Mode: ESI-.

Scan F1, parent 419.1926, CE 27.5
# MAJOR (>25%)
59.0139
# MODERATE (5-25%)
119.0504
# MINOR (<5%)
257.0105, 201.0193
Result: Ion formula probably C19H31O10-.
Peaks:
m/z 59.0139 C2H3O2-
m/z 119.0504 C8H7O-

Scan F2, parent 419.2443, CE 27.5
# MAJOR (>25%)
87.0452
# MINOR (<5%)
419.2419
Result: C24H35O6-; most likely C24H36O6 as [M-H]-. No structure assigned.
Peaks:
m/z 87.0452 C4H7O2-
m/z 419.2419 C24H35O6- (precursor)

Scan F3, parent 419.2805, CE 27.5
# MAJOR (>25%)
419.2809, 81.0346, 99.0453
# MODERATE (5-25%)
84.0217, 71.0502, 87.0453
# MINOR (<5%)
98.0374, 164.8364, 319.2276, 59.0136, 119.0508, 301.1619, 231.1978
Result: C25H39O5-; most likely C25H40O5 as [M-H]-. No structure assigned. Class: Prenol lipids.
Peaks:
m/z 59.0136 C2H3O2-
m/z 71.0502 C4H7O-
m/z 81.0346 C5H5O-
m/z 87.0453 C4H7O2-
m/z 99.0453 C5H7O2-
m/z 119.0508 C8H7O-
m/z 231.1978 C13H27O3-
m/z 319.2276 C20H31O3-
m/z 419.2809 C25H39O5- (precursor)

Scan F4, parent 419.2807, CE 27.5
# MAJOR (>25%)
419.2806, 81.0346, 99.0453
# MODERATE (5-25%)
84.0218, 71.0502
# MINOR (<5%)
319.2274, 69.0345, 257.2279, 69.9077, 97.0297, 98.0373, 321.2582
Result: C25H39O5-; most likely C25H40O5 as [M-H]-. No structure assigned. Class: Prenol lipids.
Peaks:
m/z 69.0345 C4H5O-
m/z 71.0502 C4H7O-
m/z 81.0346 C5H5O-
m/z 99.0453 C5H7O2-
m/z 257.2279 C19H29-
m/z 319.2274 C20H31O3-
m/z 419.2806 C25H39O5- (precursor)

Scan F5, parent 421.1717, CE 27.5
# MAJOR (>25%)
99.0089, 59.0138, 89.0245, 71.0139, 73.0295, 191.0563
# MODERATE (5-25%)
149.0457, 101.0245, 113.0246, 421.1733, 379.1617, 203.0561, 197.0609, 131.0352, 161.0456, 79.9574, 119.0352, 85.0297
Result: Composition C18H29O11-; not identified further.
Peaks:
m/z 59.0138 C2H3O2-
m/z 71.0139 C3H3O2-
m/z 73.0295 C3H5O2-
m/z 85.0297 C4H5O2-
m/z 89.0245 C3H5O3-
m/z 99.0089 C4H3O3-
m/z 101.0245 C4H5O3-
m/z 113.0246 C5H5O3-
m/z 119.0352 C4H7O4-
m/z 131.0352 C5H7O4-
m/z 149.0457 C5H9O5-
m/z 161.0456 C6H9O5-
m/z 191.0563 C7H11O6-
m/z 197.0609 C13H9O2-
m/z 203.0561 C8H11O6-
m/z 379.1617 C16H27O10- (C2H2O lost)
m/z 421.1733 C18H29O11- (precursor)

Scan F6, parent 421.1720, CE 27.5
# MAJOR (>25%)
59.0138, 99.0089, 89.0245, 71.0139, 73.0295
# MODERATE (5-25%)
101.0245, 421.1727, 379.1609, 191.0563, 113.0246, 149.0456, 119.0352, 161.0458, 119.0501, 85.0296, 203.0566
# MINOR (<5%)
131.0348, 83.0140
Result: Composition C18H29O11-; not identified further.
Peaks:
m/z 59.0138 C2H3O2-
m/z 71.0139 C3H3O2-
m/z 73.0295 C3H5O2-
m/z 83.0140 C4H3O2-
m/z 85.0296 C4H5O2-
m/z 89.0245 C3H5O3-
m/z 99.0089 C4H3O3-
m/z 101.0245 C4H5O3-
m/z 113.0246 C5H5O3-
m/z 119.0352 C4H7O4-
m/z 119.0501 C8H7O-
m/z 131.0348 C5H7O4-
m/z 149.0456 C5H9O5-
m/z 161.0458 C6H9O5-
m/z 191.0563 C7H11O6-
m/z 203.0566 C8H11O6-
m/z 379.1609 C16H27O10- (C2H2O lost)
m/z 421.1727 C18H29O11- (precursor)

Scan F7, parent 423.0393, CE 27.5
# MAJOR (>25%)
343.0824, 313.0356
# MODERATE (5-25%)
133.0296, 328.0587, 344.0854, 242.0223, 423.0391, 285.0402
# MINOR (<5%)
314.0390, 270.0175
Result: C18H15O10S-; most likely C18H16O10S as [M-H]-. No structure assigned.
Peaks:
m/z 133.0296 C8H5O2-
m/z 285.0402 C15H9O6-
m/z 313.0356 C16H9O7-
m/z 328.0587 C17H12O7-•
m/z 343.0824 C18H15O7- (SO3 lost)
m/z 423.0391 C18H15O10S- (precursor)

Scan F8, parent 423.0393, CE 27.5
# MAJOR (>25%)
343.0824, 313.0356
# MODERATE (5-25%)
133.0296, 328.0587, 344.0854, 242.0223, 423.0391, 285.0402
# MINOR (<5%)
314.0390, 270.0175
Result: C18H15O10S-; most likely C18H16O10S as [M-H]-. No structure assigned.
Peaks:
m/z 133.0296 C8H5O2-
m/z 285.0402 C15H9O6-
m/z 313.0356 C16H9O7-
m/z 328.0587 C17H12O7-•
m/z 343.0824 C18H15O7- (SO3 lost)
m/z 423.0391 C18H15O10S- (precursor)

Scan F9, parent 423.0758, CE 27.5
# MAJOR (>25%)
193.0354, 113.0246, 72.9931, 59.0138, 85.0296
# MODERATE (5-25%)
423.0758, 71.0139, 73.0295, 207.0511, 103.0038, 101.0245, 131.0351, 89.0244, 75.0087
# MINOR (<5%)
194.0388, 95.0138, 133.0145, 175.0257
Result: Ion C19H19O9S-; neutral C19H20O9S, RDBE 10; structure open.
Peaks:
m/z 59.0138 C2H3O2-
m/z 71.0139 C3H3O2-
m/z 72.9931 C2HO3-
m/z 73.0295 C3H5O2-
m/z 75.0087 C2H3O3-
m/z 85.0296 C4H5O2-
m/z 89.0244 C3H5O3-
m/z 95.0138 C5H3O2-
m/z 101.0245 C4H5O3-
m/z 103.0038 C3H3O4-
m/z 113.0246 C5H5O3-
m/z 131.0351 C5H7O4-
m/z 133.0145 C4H5O5-
m/z 193.0354 C6H9O7-
m/z 207.0511 C7H11O7-
m/z 423.0758 C19H19O9S- (precursor)

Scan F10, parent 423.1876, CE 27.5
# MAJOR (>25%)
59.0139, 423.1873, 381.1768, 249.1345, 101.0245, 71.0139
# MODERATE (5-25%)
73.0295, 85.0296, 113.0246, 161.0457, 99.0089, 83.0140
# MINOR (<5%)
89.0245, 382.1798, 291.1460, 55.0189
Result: Composition C18H31O11-; not identified further.
Peaks:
m/z 59.0139 C2H3O2-
m/z 71.0139 C3H3O2-
m/z 73.0295 C3H5O2-
m/z 83.0140 C4H3O2-
m/z 85.0296 C4H5O2-
m/z 89.0245 C3H5O3-
m/z 99.0089 C4H3O3-
m/z 101.0245 C4H5O3-
m/z 113.0246 C5H5O3-
m/z 161.0457 C6H9O5-
m/z 249.1345 C11H21O6-
m/z 291.1460 C13H23O7-
m/z 381.1768 C16H29O10- (C2H2O lost)
m/z 423.1873 C18H31O11- (precursor)

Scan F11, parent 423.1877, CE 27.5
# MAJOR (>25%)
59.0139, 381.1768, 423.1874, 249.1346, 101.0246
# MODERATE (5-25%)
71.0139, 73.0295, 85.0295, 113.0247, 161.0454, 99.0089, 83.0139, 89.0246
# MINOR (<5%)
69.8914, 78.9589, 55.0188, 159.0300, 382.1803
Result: Composition C18H31O11-; not identified further.
Peaks:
m/z 59.0139 C2H3O2-
m/z 71.0139 C3H3O2-
m/z 73.0295 C3H5O2-
m/z 83.0139 C4H3O2-
m/z 85.0295 C4H5O2-
m/z 89.0246 C3H5O3-
m/z 99.0089 C4H3O3-
m/z 101.0246 C4H5O3-
m/z 113.0247 C5H5O3-
m/z 161.0454 C6H9O5-
m/z 249.1346 C11H21O6-
m/z 381.1768 C16H29O10- (C2H2O lost)
m/z 423.1874 C18H31O11- (precursor)

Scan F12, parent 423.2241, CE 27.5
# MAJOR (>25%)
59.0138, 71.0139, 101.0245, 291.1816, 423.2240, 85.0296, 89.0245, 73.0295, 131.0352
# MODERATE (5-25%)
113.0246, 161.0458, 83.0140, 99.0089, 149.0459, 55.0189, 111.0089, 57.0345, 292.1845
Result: Composition C19H35O10-; not identified further. Class: Fatty Acyls.
Peaks:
m/z 55.0189 C3H3O-
m/z 57.0345 C3H5O-
m/z 59.0138 C2H3O2-
m/z 71.0139 C3H3O2-
m/z 73.0295 C3H5O2-
m/z 83.0140 C4H3O2-
m/z 85.0296 C4H5O2-
m/z 89.0245 C3H5O3-
m/z 99.0089 C4H3O3-
m/z 101.0245 C4H5O3-
m/z 111.0089 C5H3O3-
m/z 113.0246 C5H5O3-
m/z 131.0352 C5H7O4-
m/z 149.0459 C5H9O5-
m/z 161.0458 C6H9O5-
m/z 291.1816 C14H27O6-
m/z 423.2240 C19H35O10- (precursor)

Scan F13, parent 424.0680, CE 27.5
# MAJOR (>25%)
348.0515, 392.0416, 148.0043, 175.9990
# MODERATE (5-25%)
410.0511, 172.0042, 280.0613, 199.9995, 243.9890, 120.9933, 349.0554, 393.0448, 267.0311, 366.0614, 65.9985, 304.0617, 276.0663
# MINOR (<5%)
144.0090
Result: Ion formula probably C21H14NO9-.
Peaks:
m/z 65.9985 C3NO-
m/z 276.0663 C17H10NO3-
m/z 280.0613 C16H10NO4-
m/z 304.0617 C18H10NO4-
m/z 348.0515 C19H10NO6- (C2H4O3 lost)
m/z 366.0614 C19H12NO7- (C2H2O2 lost)
m/z 410.0511 C20H12NO9- (CH2 lost)

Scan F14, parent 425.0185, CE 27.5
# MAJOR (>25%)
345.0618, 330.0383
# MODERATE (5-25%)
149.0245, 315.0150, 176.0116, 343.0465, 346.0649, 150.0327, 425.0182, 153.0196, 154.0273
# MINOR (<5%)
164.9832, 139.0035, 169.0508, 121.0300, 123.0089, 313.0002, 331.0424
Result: C17H13O11S-; most likely C17H14O11S as [M-H]-. No structure assigned. Class: Flavonoids.
Peaks:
m/z 121.0300 C7H5O2-
m/z 149.0245 C8H5O3-
m/z 153.0196 C7H5O4-
m/z 330.0383 C16H10O8-•
m/z 343.0465 C17H11O8- (H2O3S lost)
m/z 345.0618 C17H13O8- (SO3 lost)
m/z 425.0182 C17H13O11S- (precursor)

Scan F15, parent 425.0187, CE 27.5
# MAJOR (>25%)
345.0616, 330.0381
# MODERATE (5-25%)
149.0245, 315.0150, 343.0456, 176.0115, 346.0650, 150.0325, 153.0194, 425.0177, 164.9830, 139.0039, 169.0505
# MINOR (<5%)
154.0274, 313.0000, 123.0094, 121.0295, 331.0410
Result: C17H13O11S-; most likely C17H14O11S as [M-H]-. No structure assigned. Class: Flavonoids.
Peaks:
m/z 149.0245 C8H5O3-
m/z 153.0194 C7H5O4-
m/z 330.0381 C16H10O8-•
m/z 343.0456 C17H11O8- (H2O3S lost)
m/z 345.0616 C17H13O8- (SO3 lost)
m/z 425.0177 C17H13O11S- (precursor)

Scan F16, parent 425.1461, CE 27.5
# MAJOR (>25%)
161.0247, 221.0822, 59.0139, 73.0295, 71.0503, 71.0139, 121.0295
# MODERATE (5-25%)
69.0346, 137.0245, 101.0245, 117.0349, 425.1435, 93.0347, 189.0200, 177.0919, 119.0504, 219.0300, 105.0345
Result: C20H25O10-; most likely C20H26O10 as [M-H]-. No structure assigned.
Peaks:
m/z 59.0139 C2H3O2-
m/z 69.0346 C4H5O-
m/z 71.0139 C3H3O2-
m/z 71.0503 C4H7O-
m/z 73.0295 C3H5O2-
m/z 93.0347 C6H5O-
m/z 101.0245 C4H5O3-
m/z 105.0345 C7H5O-
m/z 117.0349 C8H5O-
m/z 119.0504 C8H7O-
m/z 121.0295 C7H5O2-
m/z 137.0245 C7H5O3-
m/z 161.0247 C9H5O3-
m/z 177.0919 C11H13O2-
m/z 219.0300 C11H7O5-
m/z 221.0822 C12H13O4-
m/z 425.1435 C20H25O10- (precursor)

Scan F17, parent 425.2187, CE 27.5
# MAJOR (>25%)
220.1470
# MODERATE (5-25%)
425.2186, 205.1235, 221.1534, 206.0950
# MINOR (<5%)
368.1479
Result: C22H33O8-; most likely C22H34O8 as [M-H]-. No structure assigned. Class: Organooxygen compounds.
Peaks:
m/z 205.1235 C13H17O2-
m/z 220.1470 C14H20O2-•
m/z 425.2186 C22H33O8- (precursor)

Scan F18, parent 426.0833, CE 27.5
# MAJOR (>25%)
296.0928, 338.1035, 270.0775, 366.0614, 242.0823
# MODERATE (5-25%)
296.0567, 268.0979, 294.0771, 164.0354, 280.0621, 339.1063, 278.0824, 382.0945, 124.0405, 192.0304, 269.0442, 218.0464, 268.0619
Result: Ion formula probably C21H16NO9-.
Peaks:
m/z 124.0405 C6H6NO2-
m/z 164.0354 C8H6NO3-
m/z 192.0304 C9H6NO4-
m/z 218.0464 C11H8NO4-
m/z 242.0823 C14H12NO3-
m/z 268.0619 C15H10NO4-
m/z 270.0775 C15H12NO4-
m/z 278.0824 C17H12NO3-
m/z 280.0621 C16H10NO4-
m/z 294.0771 C17H12NO4-
m/z 296.0567 C16H10NO5-
m/z 296.0928 C17H14NO4-
m/z 338.1035 C19H16NO5- (C2O4 lost)
m/z 366.0614 C19H12NO7- (C2H4O2 lost)
m/z 382.0945 C20H16NO7- (CO2 lost)

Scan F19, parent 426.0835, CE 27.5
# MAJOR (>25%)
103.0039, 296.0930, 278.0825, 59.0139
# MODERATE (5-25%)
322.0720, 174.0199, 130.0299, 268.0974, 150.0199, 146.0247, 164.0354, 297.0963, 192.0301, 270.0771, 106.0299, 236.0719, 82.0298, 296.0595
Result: Ion formula probably C21H16NO9-.
Peaks:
m/z 59.0139 C2H3O2-
m/z 82.0298 C4H4NO-
m/z 103.0039 C3H3O4-
m/z 106.0299 C6H4NO-
m/z 150.0199 C7H4NO3-
m/z 164.0354 C8H6NO3-
m/z 192.0301 C9H6NO4-
m/z 236.0719 C15H10NO2-
m/z 270.0771 C15H12NO4-
m/z 278.0825 C17H12NO3-
m/z 296.0930 C17H14NO4-
m/z 322.0720 C18H12NO5-

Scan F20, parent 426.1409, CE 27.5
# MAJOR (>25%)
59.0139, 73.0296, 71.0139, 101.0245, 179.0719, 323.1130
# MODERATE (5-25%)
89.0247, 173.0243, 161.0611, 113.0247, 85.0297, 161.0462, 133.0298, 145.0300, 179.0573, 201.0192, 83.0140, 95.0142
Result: C19H24NO10-; most likely C19H25NO10 as [M-H]-. No structure assigned.
Ranked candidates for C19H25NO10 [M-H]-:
0.38 Vicianin, N#CC(OC1OC(COC2OCC(O)C(O)C2O)C(O)C(O)C1O)c1ccccc1
0.12 N#CC(OC1OC(CO)C(O)C(O)C1OC1OCC(O)(CO)C1O)c1ccccc1
0.06 N#CC(OC1COC(OCC2OC(O)C(O)C(O)C2O)C(O)C1O)c1ccccc1
0.44 other
Peaks:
m/z 59.0139 C2H3O2-
m/z 71.0139 C3H3O2-
m/z 73.0296 C3H5O2-
m/z 83.0140 C4H3O2-
m/z 85.0297 C4H5O2-
m/z 89.0247 C3H5O3-
m/z 95.0142 C5H3O2-
m/z 101.0245 C4H5O3-
m/z 113.0247 C5H5O3-
m/z 133.0298 C8H5O2-
m/z 145.0300 C9H5O2-
m/z 161.0462 C6H9O5-
m/z 161.0611 C10H9O2-
m/z 179.0573 C6H11O6-
m/z 179.0719 C10H11O3-
m/z 323.1130 C16H19O7-

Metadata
Study organism: Scutellaria barbata
Mass spectrometer: Q Exactive
Project: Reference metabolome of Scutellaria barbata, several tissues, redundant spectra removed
